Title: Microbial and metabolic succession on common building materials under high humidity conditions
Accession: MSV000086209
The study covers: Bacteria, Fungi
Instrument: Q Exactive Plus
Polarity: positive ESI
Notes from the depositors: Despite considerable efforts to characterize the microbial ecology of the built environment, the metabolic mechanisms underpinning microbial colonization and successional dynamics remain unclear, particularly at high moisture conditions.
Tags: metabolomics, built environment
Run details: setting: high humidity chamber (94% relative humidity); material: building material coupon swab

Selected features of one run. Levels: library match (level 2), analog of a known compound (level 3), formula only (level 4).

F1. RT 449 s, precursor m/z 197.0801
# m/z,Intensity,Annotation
81.0704,17,C6H9+ (loss of C4H4O4)
95.0860,20,C7H11+ (loss of C3H2O4)
109.1013,6,C8H13+ (loss of C2O4)
123.0799,25,C8H11O+ (loss of C2H2O3)
131.0358,14,
151.0750,96,C9H11O2+ (loss of CH2O2)
155.9744,6,
179.0695,100,C10H11O3+ (loss of H2O)
179.1063,7,
197.0804,7,C10H13O4+ precursor
Ion formula C10H13O4+; adduct and structure open.

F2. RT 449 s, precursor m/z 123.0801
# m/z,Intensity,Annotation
56.9654,45,
67.0546,10,C5H7+ (loss of C3H4O)
70.0131,42,
79.0182,100,C5H3O+ (loss of C3H8)
79.0546,23,C6H7+ (loss of C2H4O)
81.0702,36,C6H9+ (loss of C2H2O)
88.0235,42,
95.0494,11,C6H7O+ (loss of C2H4)
95.0859,20,C7H11+ (loss of CO)
123.0803,39,C8H11O+ precursor
C8H11O+; most likely C8H10O as [M+H]+. No structure assigned.

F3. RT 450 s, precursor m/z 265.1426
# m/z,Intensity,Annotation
131.0852,56,C10H11+ (loss of C5H10O4)
145.1004,57,C11H13+ (loss of C4H8O4)
173.0961,89,C12H13O+ (loss of C3H8O3)
173.1326,76,C13H17+ (loss of C2H4O4)
175.0752,58,C11H11O2+ (loss of C4H10O2)
175.1120,81,C12H15O+ (loss of C3H6O3)
177.0904,100,C11H13O2+ (loss of C4H8O2)
201.1270,90,C14H17O+ (loss of CH2O2 + H2O)
207.1002,55,
265.1438,63,C15H21O4+ precursor
C15H21O4+; most likely C15H20O4 as [M+H]+. No structure assigned. Class: Prenol lipids.
Candidates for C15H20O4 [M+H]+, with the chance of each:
- 27% judaicin (eudesmane naphthofuran), CC1C(=O)OC2C1CCC1(C)C(=O)C=CC(C)(O)C21
- 73% not listed

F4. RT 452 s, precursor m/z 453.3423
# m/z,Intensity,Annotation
70.0658,8,C4H8N+
86.0969,10,C5H12N+
114.0912,11,C6H12NO+
209.1649,32,C12H21N2O+
226.1906,9,C12H24N3O+
227.1750,7,C12H23N2O2+
322.2469,43,
435.3321,100,C24H43N4O3+ (loss of H2O)
436.3377,24,
453.3445,49,C24H45N4O4+ precursor
Ion formula C24H45N4O4+; adduct and structure open.

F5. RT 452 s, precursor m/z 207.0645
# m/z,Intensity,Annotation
59.0496,2,C3H7O+ (loss of C8H4O3)
73.0653,9,
84.9599,3,
91.0545,6,C7H7+ (loss of C4H4O4)
119.0854,14,C9H11+ (loss of C2O4)
147.0433,5,C9H7O2+ (loss of C2H4O2)
147.0800,48,
148.0835,3,
161.0591,9,C10H9O2+ (loss of CH2O2)
207.0645,100,C11H11O4+ precursor
Ion formula C11H11O4+; adduct and structure open.

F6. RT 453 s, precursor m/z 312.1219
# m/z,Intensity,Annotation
91.0545,43,C7H7+
149.0229,17,C8H5O3+ (loss of C10H13NO)
235.0747,24,C16H11O2+ (loss of C2H7NO2)
236.0786,3,
251.0696,10,C16H11O3+ (loss of C2H7NO)
252.0772,26,C16H12O3+•
253.0815,3,
265.0851,100,C17H13O3+ (loss of CH5NO)
266.0887,10,
312.1212,9,C18H18NO4+ precursor
Ion formula C18H18NO4+; adduct and structure open.

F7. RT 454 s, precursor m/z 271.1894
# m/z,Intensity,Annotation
95.0858,54,C7H11+ (loss of C8H16O4)
105.0699,54,C8H9+ (loss of C7H18O4)
145.1006,40,C11H13+ (loss of C4H14O4)
157.1007,46,C12H13+ (loss of C3H14O4)
161.0964,39,
175.1478,46,C13H19+ (loss of C2H8O4)
187.1478,74,C14H19+ (loss of CH8O4)
189.1632,46,C14H21+ (loss of CH6O4)
199.1474,100,C15H19+ (loss of H8O4)
217.1583,67,C15H21O+ (loss of 3 H2O)
C15H27O4+; most likely C15H26O4 as [M+H]+. No structure assigned.

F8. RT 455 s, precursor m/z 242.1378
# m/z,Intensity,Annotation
58.0657,19,
81.0702,12,C6H9+ (loss of C6H11NO4)
119.0854,7,C9H11+ (loss of C3H9NO4)
143.0854,7,C11H11+ (loss of CH9NO4)
147.0798,62,C10H11O+ (loss of C2H9NO3)
161.0959,13,C11H13O+ (loss of CH7NO3)
171.0800,63,C12H11O+ (loss of H9NO3)
177.0910,7,C11H13O2+ (loss of CH7NO2)
189.0901,100,C12H13O2+ (loss of 2 H2O + NH3)
207.1005,41,C12H15O3+ (loss of H2O + NH3)
C12H20NO4+; most likely C12H16O4 as [M+NH4]+. No structure assigned.
Candidates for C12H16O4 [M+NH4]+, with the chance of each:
- 11% 3-hydroxy-5-[2-(hydroxymethyl)phenyl]pentanoic acid, O=C(O)CC(O)CCc1ccccc1CO
- 89% not listed

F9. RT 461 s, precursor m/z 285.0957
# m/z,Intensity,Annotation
63.0001,2,
149.0594,4,C9H9O2+ (loss of C4H8O5)
161.0590,100,C10H9O2+ (loss of C3H8O5)
162.0631,6,
175.0748,9,C11H11O2+ (loss of C2H6O5)
179.0694,23,C10H11O3+ (loss of C3H6O4)
203.0696,16,C12H11O3+ (loss of CH6O4)
203.1064,4,
217.0746,4,
221.0802,8,C12H13O4+ (loss of CH2O2 + H2O)
Ion formula C13H17O7+; adduct and structure open.

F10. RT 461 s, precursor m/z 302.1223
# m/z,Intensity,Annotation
161.0592,100,C10H9O2+ (loss of C3H11NO5)
162.0626,8,
175.0749,9,C11H11O2+ (loss of C2H9NO5)
179.0696,24,C10H11O3+ (loss of C3H9NO4)
203.0696,65,C12H11O3+ (loss of CH9NO4)
204.0729,5,
221.0801,67,C12H13O4+ (loss of CH7NO3)
222.0834,4,
249.1108,2,
267.0859,6,C13H15O6+ (loss of H2O + NH3)
Ion formula C13H20NO7+; adduct and structure open.

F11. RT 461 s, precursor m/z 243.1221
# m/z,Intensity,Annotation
59.0498,69,C3H7O+ (loss of C9H12O4)
107.0857,35,C8H11+ (loss of C4H8O5)
119.0854,42,C9H11+ (loss of C3H8O5)
133.1012,42,C10H13+ (loss of C2H6O5)
147.0805,46,C10H11O+ (loss of C2H8O4)
161.0954,69,C11H13O+ (loss of CH6O4)
179.1058,100,C11H15O2+ (loss of CH2O2 + H2O)
189.0906,59,C12H13O2+ (loss of 3 H2O)
197.1174,33,C11H17O3+ (loss of CH2O2)
207.1009,53,C12H15O3+ (loss of 2 H2O)
C12H19O5+; most likely C12H18O5 as [M+H]+. No structure assigned.

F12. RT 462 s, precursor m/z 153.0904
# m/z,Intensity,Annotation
73.0652,88,C4H9O+ (loss of C5H4O)
83.0495,40,C5H7O+ (loss of C4H6O)
89.0600,43,
93.0700,64,C7H9+ (loss of C2H4O2)
107.0855,100,C8H11+ (loss of CH2O2)
111.0441,70,C6H7O2+ (loss of C3H6)
125.0963,35,C8H13O+ (loss of CO)
135.0801,38,C9H11O+ (loss of H2O)
135.1161,38,
153.0907,67,C9H13O2+ precursor
Ion formula C9H13O2+; adduct and structure open.

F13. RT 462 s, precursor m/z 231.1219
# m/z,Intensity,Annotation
107.0855,34,C8H11+ (loss of C3H8O5)
111.0443,30,C6H7O2+ (loss of C5H12O3)
121.1011,74,C9H13+ (loss of C2H6O5)
127.0323,87,
131.0852,38,C10H11+ (loss of CH8O5)
149.0957,100,C10H13O+ (loss of CH6O4)
159.0797,32,C11H11O+ (loss of H8O4)
167.1060,67,C10H15O2+ (loss of CH2O2 + H2O)
177.0908,39,C11H13O2+ (loss of 3 H2O)
186.1053,43,
C11H19O5+; most likely C11H18O5 as [M+H]+. No structure assigned.

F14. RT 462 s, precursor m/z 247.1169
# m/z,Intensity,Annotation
119.0852,15,C9H11+ (loss of C2H8O6)
133.1010,19,C10H13+ (loss of CH6O6)
137.0956,18,C9H13O+ (loss of C2H6O5)
149.0955,26,C10H13O+ (loss of CH6O5)
165.0907,20,C10H13O2+ (loss of CH6O4)
167.1062,24,C10H15O2+ (loss of CH4O4)
177.0903,20,
193.0853,100,C11H13O3+ (loss of 3 H2O)
195.1010,18,
211.0954,44,C11H15O4+ (loss of 2 H2O)
C11H19O6+; most likely C11H18O6 as [M+H]+. No structure assigned.

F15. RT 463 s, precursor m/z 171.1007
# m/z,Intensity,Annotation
69.0704,77,C5H9+ (loss of C4H6O3)
83.0495,67,C5H7O+ (loss of C4H8O2)
93.0701,55,C7H9+ (loss of C2H6O3)
107.0855,100,C8H11+ (loss of CH2O2 + H2O)
109.1011,66,C8H13+ (loss of CH2O3)
111.0441,91,C6H7O2+ (loss of C3H8O)
111.0802,39,C7H11O+ (loss of C2H4O2)
125.0958,65,C8H13O+ (loss of CH2O2)
153.0904,63,C9H13O2+ (loss of H2O)
171.0998,45,C9H15O3+ precursor
C9H15O3+; most likely C9H14O3 as [M+H]+. No structure assigned.
Candidates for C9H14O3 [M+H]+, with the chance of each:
- 19% 4-hydroxybut-2-enyl 2-methylbut-2-enoate, CC=C(C)C(=O)OCC=CCO
- 5% Myrotheciumone A, CC1C2CC(=O)OC2CC1(C)O
- 76% not listed

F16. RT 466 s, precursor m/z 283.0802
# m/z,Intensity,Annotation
123.0440,9,C7H7O2+ (loss of C6H8O5)
147.0438,12,C9H7O2+ (loss of C4H8O5)
149.0592,16,C9H9O2+ (loss of C4H6O5)
173.0592,17,C11H9O2+ (loss of C2H6O5)
175.0383,21,C10H7O3+ (loss of C3H8O4)
177.0543,10,C10H9O3+ (loss of C3H6O4)
193.0491,57,C10H9O4+ (loss of C3H6O3)
201.0541,93,C12H9O3+ (loss of CH6O4)
219.0647,100,C12H11O4+ (loss of CH2O2 + H2O)
220.0691,12,
C13H15O7+; most likely C13H14O7 as [M+H]+. No structure assigned.

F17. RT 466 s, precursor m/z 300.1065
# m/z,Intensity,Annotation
111.0804,11,C7H11O+ (loss of C6H7NO6)
173.0596,4,
175.0388,9,C10H7O3+ (loss of C3H11NO4)
193.0491,22,C10H9O4+ (loss of C3H9NO3)
201.0540,100,C12H9O3+ (loss of CH9NO4)
202.0570,8,
219.0645,99,C12H11O4+ (loss of CH7NO3)
220.0670,9,
237.0749,24,C12H13O5+ (loss of CH5NO2)
265.0710,9,C13H13O6+ (loss of H2O + NH3)
C13H18NO7+; most likely C13H14O7 as [M+NH4]+. No structure assigned.

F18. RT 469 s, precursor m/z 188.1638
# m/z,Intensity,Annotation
57.0705,6,C4H9+ (loss of C6H13NO2)
69.0705,7,C5H9+ (loss of C5H13NO2)
93.0703,20,C7H9+ (loss of C3H13NO2)
95.0860,22,C7H11+ (loss of C3H11NO2)
107.0856,24,C8H11+ (loss of C2H11NO2)
125.0962,21,C8H13O+ (loss of C2H9NO)
135.1166,24,C10H15+ (loss of 2 H2O + NH3)
153.0907,30,
170.1536,100,C10H20NO+ (loss of H2O)
171.1014,8,
Ion formula C10H22NO2+; adduct and structure open.

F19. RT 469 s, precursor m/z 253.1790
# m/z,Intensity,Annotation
81.0703,18,C6H9+ (loss of C9H16O3)
93.0701,9,C7H9+ (loss of C8H16O3)
107.0857,10,C8H11+ (loss of C7H14O3)
111.0806,15,C7H11O+ (loss of C8H14O2)
127.0323,11,
147.1164,9,C11H15+ (loss of C4H10O3)
177.1270,69,C12H17O+ (loss of C3H8O2)
217.1580,20,C15H21O+ (loss of 2 H2O)
235.1686,100,C15H23O2+ (loss of H2O)
253.1786,11,C15H25O3+ precursor
C15H25O3+; most likely C15H24O3 as [M+H]+. No structure assigned.

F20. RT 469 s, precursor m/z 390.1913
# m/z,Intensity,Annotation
114.0914,5,
149.0230,29,
192.0643,2,
193.0714,100,C8H9N4O2+ (loss of C14H15N)
194.0751,6,
198.1276,9,C14H16N+ (loss of C8H8N4O2)
322.1282,79,C17H16N5O2+ (loss of C5H8)
323.1303,12,
334.1295,5,C18H16N5O2+ (loss of C4H8)
390.1906,39,C22H24N5O2+ precursor
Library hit: Roquefortine C; C22H23N5O2; [M+H]+; C=CC(C)(C)C12CC3C(O)=NC(=Cc4cnc[nH]4)C(=O)N3C1Nc1ccccc12. Isomers are not excluded.

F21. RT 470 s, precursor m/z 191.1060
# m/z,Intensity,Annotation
59.0498,69,C3H7O+ (loss of C9H8O)
73.0654,77,C4H9O+ (loss of C8H6O)
83.0858,50,C6H11+ (loss of C6H4O2)
101.0599,85,C5H9O2+ (loss of C7H6)
105.0700,54,C8H9+ (loss of C4H6O2)
111.0805,61,C7H11O+ (loss of C5H4O)
129.0908,85,
145.1009,100,C11H13+ (loss of CH2O2)
150.0261,53,
191.1062,94,C12H15O2+ precursor
Ion formula C12H15O2+; adduct and structure open.

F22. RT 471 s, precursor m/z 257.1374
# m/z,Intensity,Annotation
81.0704,25,C6H9+ (loss of C7H12O5)
131.0854,25,C10H11+ (loss of C3H10O5)
133.1010,24,C10H13+ (loss of C3H8O5)
147.1168,25,C11H15+ (loss of C2H6O5)
157.1007,45,C12H13+ (loss of CH8O5)
175.1113,100,C12H15O+ (loss of CH6O4)
185.0958,44,C13H13O+ (loss of H8O4)
193.1222,40,C12H17O2+ (loss of CH2O2 + H2O)
203.1059,76,C13H15O2+ (loss of 3 H2O)
221.1167,83,C13H17O3+ (loss of 2 H2O)
C13H21O5+; most likely C13H20O5 as [M+H]+. No structure assigned.

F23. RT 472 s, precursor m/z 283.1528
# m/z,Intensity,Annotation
71.0497,22,C4H7O+
75.0445,30,C3H7O2+
93.0702,25,C7H9+ (loss of C8H14O5)
99.0443,26,C5H7O2+ (loss of C10H16O3)
105.0699,78,C8H9+ (loss of C7H14O5)
121.1011,48,C9H13+ (loss of C6H10O5)
145.1008,28,C11H13+ (loss of C4H10O5)
149.0956,24,C10H13O+ (loss of C5H10O4)
163.1111,100,C11H15O+ (loss of C4H8O4)
191.1060,61,C12H15O2+ (loss of C3H8O3)
C15H23O5+; most likely C15H22O5 as [M+H]+. No structure assigned.

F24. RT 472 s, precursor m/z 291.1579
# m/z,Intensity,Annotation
95.0856,19,C7H11+ (loss of C10H12O4)
107.0856,17,C8H11+ (loss of C9H12O4)
163.0751,16,C10H11O2+ (loss of C7H12O2)
217.1579,17,C15H21O+ (loss of C2H2O3)
219.1368,23,C14H19O2+ (loss of C3H4O2)
227.1424,100,C16H19O+ (loss of CH2O2 + H2O)
237.1480,17,C14H21O3+ (loss of C3H2O)
245.1527,76,C16H21O2+ (loss of CH2O2)
273.1478,21,C17H21O3+ (loss of H2O)
291.1573,50,C17H23O4+ precursor
Ion formula C17H23O4+; adduct and structure open.

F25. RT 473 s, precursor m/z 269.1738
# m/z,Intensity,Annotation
83.0496,54,C5H7O+ (loss of C10H18O3)
105.0700,36,C8H9+ (loss of C7H16O4)
107.0856,93,C8H11+ (loss of C7H14O4)
125.0959,60,C8H13O+ (loss of C7H12O3)
147.1164,100,C11H15+ (loss of C4H10O4)
149.0958,30,C10H13O+ (loss of C5H12O3)
187.1477,23,C14H19+ (loss of CH6O4)
193.1219,37,C12H17O2+ (loss of C3H8O2)
233.1528,24,C15H21O2+ (loss of 2 H2O)
251.1629,28,C15H23O3+ (loss of H2O)
Ion formula C15H25O4+; adduct and structure open.

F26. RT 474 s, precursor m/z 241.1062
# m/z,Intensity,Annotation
93.0702,8,C7H9+ (loss of C5H8O5)
95.0858,10,C7H11+ (loss of C5H6O5)
103.0755,10,C5H11O2+ (loss of C7H6O3)
107.0855,76,C8H11+ (loss of C4H6O5)
121.1010,13,C9H13+ (loss of C3H4O5)
149.0228,10,
149.0955,20,C10H13O+ (loss of C2H4O4)
153.0178,10,C7H5O4+ (loss of C5H12O)
167.1061,100,C10H15O2+ (loss of C2H2O3)
177.0909,10,C11H13O2+ (loss of CH2O2 + H2O)
C12H17O5+; most likely C12H16O5 as [M+H]+. No structure assigned.

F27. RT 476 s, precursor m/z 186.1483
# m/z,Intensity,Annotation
81.0702,26,C6H9+ (loss of C4H11NO2)
93.0701,27,C7H9+ (loss of C3H11NO2)
95.0858,26,C7H11+ (loss of C3H9NO2)
107.0854,30,C8H11+ (loss of C2H9NO2)
109.0649,17,C7H9O+ (loss of C3H11NO)
109.1011,100,C8H13+ (loss of C2H7NO2)
123.0802,24,C8H11O+ (loss of C2H9NO)
123.1169,19,C9H15+ (loss of CH5NO2)
133.1010,23,C10H13+ (loss of 2 H2O + NH3)
151.1111,44,C10H15O+ (loss of H2O + NH3)
Ion formula C10H20NO2+; adduct and structure open.

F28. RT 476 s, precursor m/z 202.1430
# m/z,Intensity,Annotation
95.0859,12,C7H11+ (loss of C3H9NO3)
107.0857,25,C8H11+ (loss of C2H9NO3)
121.1011,70,C9H13+ (loss of CH7NO3)
133.0493,9,
145.1009,9,
149.0955,30,C10H13O+ (loss of 2 H2O + NH3)
157.0499,17,
159.1167,10,
167.1063,100,C10H15O2+ (loss of H2O + NH3)
184.1691,15,
C10H20NO3+; most likely C10H16O3 as [M+NH4]+. No structure assigned.

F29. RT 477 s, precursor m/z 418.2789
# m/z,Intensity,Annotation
85.0288,73,C4H5O2+
95.0857,21,C7H11+
108.0444,31,
116.0707,20,
127.0391,23,C6H7O3+
145.0492,42,C6H9O4+
147.1162,24,C11H15+
163.0600,21,C6H11O5+
203.1790,100,C15H23+
221.1892,39,C15H25O+ (loss of C6H15NO6)
Ion formula C21H40NO7+; adduct and structure open. Class: Prenol lipids.

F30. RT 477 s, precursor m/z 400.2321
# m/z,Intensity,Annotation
107.0858,27,C8H11+
114.0914,32,
167.1064,100,C10H15O2+
241.1589,13,C17H21O+ (loss of C3H13NO6)
283.1688,43,C19H23O2+ (loss of CH11NO5)
301.1785,49,C19H25O3+ (loss of CH9NO4)
311.1626,13,C20H23O3+ (loss of H11NO4)
319.1896,29,C19H27O4+ (loss of CH7NO3)
329.1743,29,C20H25O4+ (loss of H9NO3)
347.1843,33,C20H27O5+ (loss of 2 H2O + NH3)
Ion formula C20H34NO7+; adduct and structure open.

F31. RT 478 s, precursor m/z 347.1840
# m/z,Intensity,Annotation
147.0799,16,C10H11O+
203.1060,16,C13H15O2+ (loss of C7H12O3)
219.1012,25,C13H15O3+ (loss of C7H12O2)
225.1267,26,C16H17O+ (loss of C4H10O4)
265.1053,11,
265.1595,12,C19H21O+ (loss of CH6O4)
283.1682,100,C19H23O2+ (loss of CH2O2 + H2O)
284.1712,11,
311.1631,13,C20H23O3+ (loss of 2 H2O)
329.1727,43,
Ion formula C20H27O5+; adduct and structure open.
Candidates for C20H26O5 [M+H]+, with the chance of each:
- 11% CC(CO)c1ccc2c(c1)C(=O)CC1C(C)(C(=O)O)CCC(O)C21C
- 4% CC(O)(CO)c1ccc2c(c1)C(=O)CC1C(C)(C(=O)O)CCCC21C
- 85% not listed

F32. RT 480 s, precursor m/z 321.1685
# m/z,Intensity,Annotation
159.1163,13,C12H15+ (loss of C6H10O5)
171.1167,11,C13H15+ (loss of C5H10O5)
203.1068,11,C13H15O2+ (loss of C5H10O3)
229.1580,59,C16H21O+ (loss of C2H4O4)
239.1421,11,C17H19O+ (loss of CH6O4)
257.1528,100,C17H21O2+ (loss of CH2O2 + H2O)
258.1567,13,
275.1636,11,C17H23O3+ (loss of CH2O2)
303.1583,14,C18H23O4+ (loss of H2O)
321.1675,14,C18H25O5+ precursor
C18H25O5+; most likely C18H24O5 as [M+H]+. No structure assigned.

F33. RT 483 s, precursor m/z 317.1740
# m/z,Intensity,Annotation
60.0450,27,
95.0858,38,C7H11+
145.0645,29,C10H9O+ (loss of C9H16O3)
163.0749,100,C10H11O2+ (loss of C9H14O2)
217.1211,41,C14H17O2+ (loss of C5H8O2)
235.1307,34,
271.2054,28,
281.1563,29,
282.2782,70,
299.1633,54,C19H23O3+ (loss of H2O)
Ion formula C19H25O4+; adduct and structure open.

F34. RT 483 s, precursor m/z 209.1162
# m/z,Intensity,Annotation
79.0546,65,C6H7+ (loss of C6H10O3)
84.9600,56,
93.0701,42,C7H9+ (loss of C5H8O3)
105.0699,100,C8H9+ (loss of C4H8O3)
121.1009,58,C9H13+ (loss of C3H4O3)
145.1007,46,C11H13+ (loss of CH2O2 + H2O)
151.0748,61,C9H11O2+ (loss of C3H6O)
163.1114,83,C11H15O+ (loss of CH2O2)
191.1060,62,C12H15O2+ (loss of H2O)
209.1157,65,C12H17O3+ precursor
Ion formula C12H17O3+; adduct and structure open.

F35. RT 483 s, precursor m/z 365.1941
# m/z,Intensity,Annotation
161.0589,51,C10H9O2+
241.1574,32,C17H21O+ (loss of C3H8O5)
267.1732,78,C19H23O+ (loss of CH6O5)
283.1679,100,C19H23O2+ (loss of CH6O4)
289.1434,55,C17H21O4+ (loss of C3H8O2)
293.1522,34,C20H21O2+ (loss of H8O4)
301.1781,57,
329.1718,70,
347.1830,91,
365.1942,33,C20H29O6+ precursor
C20H29O6+; most likely C20H28O6 as [M+H]+. No structure assigned.

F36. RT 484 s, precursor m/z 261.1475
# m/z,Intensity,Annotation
123.0812,9,C8H11O+ (loss of C8H10O2)
133.1013,12,C10H13+ (loss of C6H8O3)
159.0799,15,C11H11O+ (loss of C5H10O2)
173.1319,22,C13H17+ (loss of C3H4O3)
179.1063,18,C11H15O2+ (loss of C5H6O)
197.0957,9,C14H13O+ (loss of C2H8O2)
197.1319,23,C15H17+ (loss of CH2O2 + H2O)
207.1021,10,C12H15O3+ (loss of C4H6)
215.1425,100,C15H19O+ (loss of CH2O2)
261.1489,56,C16H21O3+ precursor
Ion formula C16H21O3+; adduct and structure open.

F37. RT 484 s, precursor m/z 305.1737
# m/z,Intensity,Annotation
69.0703,84,C5H9+
111.1167,100,C8H15+ (loss of C10H10O4)
149.0958,26,C10H13O+ (loss of C8H12O3)
167.1062,20,C10H15O2+ (loss of C8H10O2)
177.0906,32,C11H13O2+ (loss of C7H12O2)
193.1220,19,C12H17O2+ (loss of C6H8O2)
195.1014,23,C11H15O3+ (loss of C7H10O)
241.1212,19,C16H17O2+ (loss of C2H8O2)
241.1597,19,
259.1686,18,C17H23O2+ (loss of CH2O2)
Ion formula C18H25O4+; adduct and structure open.

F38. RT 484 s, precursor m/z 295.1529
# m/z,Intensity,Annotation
115.0388,15,C5H7O3+ (loss of C11H16O2)
129.0181,18,C5H5O4+ (loss of C11H18O)
149.0229,15,C8H5O3+ (loss of C8H18O2)
157.0491,100,C7H9O4+ (loss of C9H14O)
203.1422,27,C14H19O+ (loss of C2H4O4)
213.1274,17,C15H17O+ (loss of CH6O4)
215.1429,18,C15H19O+ (loss of CH4O4)
231.1374,56,C15H19O2+ (loss of CH2O2 + H2O)
249.1465,20,
295.1560,14,C16H23O5+ precursor
C16H23O5+; most likely C16H22O5 as [M+H]+. No structure assigned.
